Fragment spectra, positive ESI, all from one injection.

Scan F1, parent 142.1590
55.055 2 C4H7+ (loss of C5H13N)
56.050 3 C3H6N+ (loss of C6H14)
58.065 5 C3H8N+ (loss of C6H12)
69.070 2 C5H9+ (loss of C4H11N)
74.097 4 C4H12N+ (loss of C5H8)
83.085 1 C6H11+ (loss of C3H9N)
86.097 3 C5H12N+ (loss of C4H8)
97.065 1
97.101 1 C7H13+ (loss of C2H7N)
112.063 2
124.076 1
125.060 1
125.096 1
142.159 100 C9H20N+ (precursor)
Result: The ion is C9H20N+. Eluted at 455 s.

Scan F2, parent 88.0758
56.050 3 C3H6N+ (loss of CH4O)
58.065 2 C3H8N+ (loss of CH2O)
60.045 2 C2H6NO+ (loss of C2H4)
60.081 5 C3H10N+ (loss of CO)
68.050 1
70.065 25 C4H8N+ (loss of H2O)
71.013 1
71.049 2 C4H7O+ (loss of NH3)
72.998 4
88.076 100 C4H10NO+ (precursor)
Result: Ion C4H10NO+, likely [M+H]+ of C4H9NO; structure open. Eluted at 464 s.
Ranked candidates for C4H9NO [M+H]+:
- 2-methylazetidin-2-ol, CC1(O)CCN1: 0.04
- 3-aminobut-3-en-2-ol, C=C(N)C(C)O: 0.04
- 1-imino-2-methylpropan-2-ol, CC(C)(O)C=N: 0.03
- other: 0.89

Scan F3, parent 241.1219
69.034 23 C4H5O+ (loss of C12H12O)
91.054 8 C7H7+ (loss of C9H10O2)
105.034 4 C7H5O+ (loss of C9H12O)
105.070 5 C8H9+ (loss of C8H8O2)
107.086 6 C8H11+ (loss of C8H6O2)
129.070 5 C10H9+ (loss of C6H8O2)
143.086 6 C11H11+ (loss of C5H6O2)
171.081 11 C12H11O+ (loss of C4H6O)
171.117 7 C13H15+ (loss of C3H2O2)
185.133 43 C14H17+ (loss of C2O2)
195.117 6 C15H15+ (loss of CH2O2)
213.128 100 C15H17O+ (loss of CO)
226.894 5
241.122 39 C16H17O2+ (precursor)
Result: The ion is C16H17O2+. Eluted at 463 s.

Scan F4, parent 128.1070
55.054 16 C4H7+ (loss of C3H7NO)
56.050 2 C3H6N+ (loss of C4H8O)
57.070 3 C4H9+ (loss of C3H5NO)
58.029 5 C2H4NO+ (loss of C5H10)
69.070 6 C5H9+ (loss of C2H5NO)
70.065 4 C4H8N+ (loss of C3H6O)
72.044 5 C3H6NO+ (loss of C4H8)
82.065 40 C5H8N+ (loss of C2H6O)
83.086 39 C6H11+ (loss of CH3NO)
86.060 4 C4H8NO+ (loss of C3H6)
86.097 2 C5H12N+ (loss of C2H2O)
100.076 7 C5H10NO+ (loss of C2H4)
110.060 3
128.107 100 C7H14NO+ (precursor)
Result: The ion is C7H14NO+. Eluted at 459 s.
Ranked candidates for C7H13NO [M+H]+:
- N-Cyclohexylformamide, O=CNC1CCCCC1: 0.21
- other: 0.79

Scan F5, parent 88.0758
56.050 3 C3H6N+ (loss of CH4O)
58.065 3 C3H8N+ (loss of CH2O)
60.045 2 C2H6NO+ (loss of C2H4)
60.081 7 C3H10N+ (loss of CO)
61.011 1
70.065 25 C4H8N+ (loss of H2O)
71.049 2 C4H7O+ (loss of NH3)
71.990 1
72.998 4
88.076 100 C4H10NO+ (precursor)
Result: Ion C4H10NO+, likely [M+H]+ of C4H9NO; structure open. Eluted at 454 s.
Ranked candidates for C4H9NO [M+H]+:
- 3-iminobutan-2-ol, CC(=N)C(C)O: 0.07
- 4-iminobutan-2-ol, CC(O)CC=N: 0.07
- 4-iminobutan-1-ol, N=CCCCO: 0.05
- other: 0.81

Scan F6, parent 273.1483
69.034 31 C4H5O+
105.070 52 C8H9+ (loss of C9H12O3)
143.086 28 C11H11+ (loss of C6H10O3)
157.101 65 C12H13+ (loss of C5H8O3)
185.133 47 C14H17+ (loss of C3H4O3)
195.117 15 C15H15+ (loss of C2H6O3)
199.112 15 C14H15O+ (loss of C3H6O2)
202.912 17
213.127 100 C15H17O+ (loss of C2H4O2)
227.107 26 C15H15O2+ (loss of C2H6O)
230.906 19
241.122 51 C16H17O2+ (loss of CH4O)
248.917 15
258.901 47
Result: Best ion formula, uncertain: C17H21O3+. Eluted at 457 s.

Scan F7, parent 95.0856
53.039 5 C4H5+ (loss of C3H6)
55.054 18 C4H7+ (loss of C3H4)
65.039 5 C5H5+ (loss of C2H6)
67.054 75 C5H7+ (loss of C2H4)
77.039 2
91.054 2
93.070 12
95.086 100 C7H11+ (precursor)
Result: The ion is C7H11+. Eluted at 457 s.

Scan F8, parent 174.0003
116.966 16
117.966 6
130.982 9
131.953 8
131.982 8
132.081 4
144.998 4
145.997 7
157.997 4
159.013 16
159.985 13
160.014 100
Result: Not annotated. Eluted at 463 s.

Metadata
Acquired on: Q Exactive HF
Sample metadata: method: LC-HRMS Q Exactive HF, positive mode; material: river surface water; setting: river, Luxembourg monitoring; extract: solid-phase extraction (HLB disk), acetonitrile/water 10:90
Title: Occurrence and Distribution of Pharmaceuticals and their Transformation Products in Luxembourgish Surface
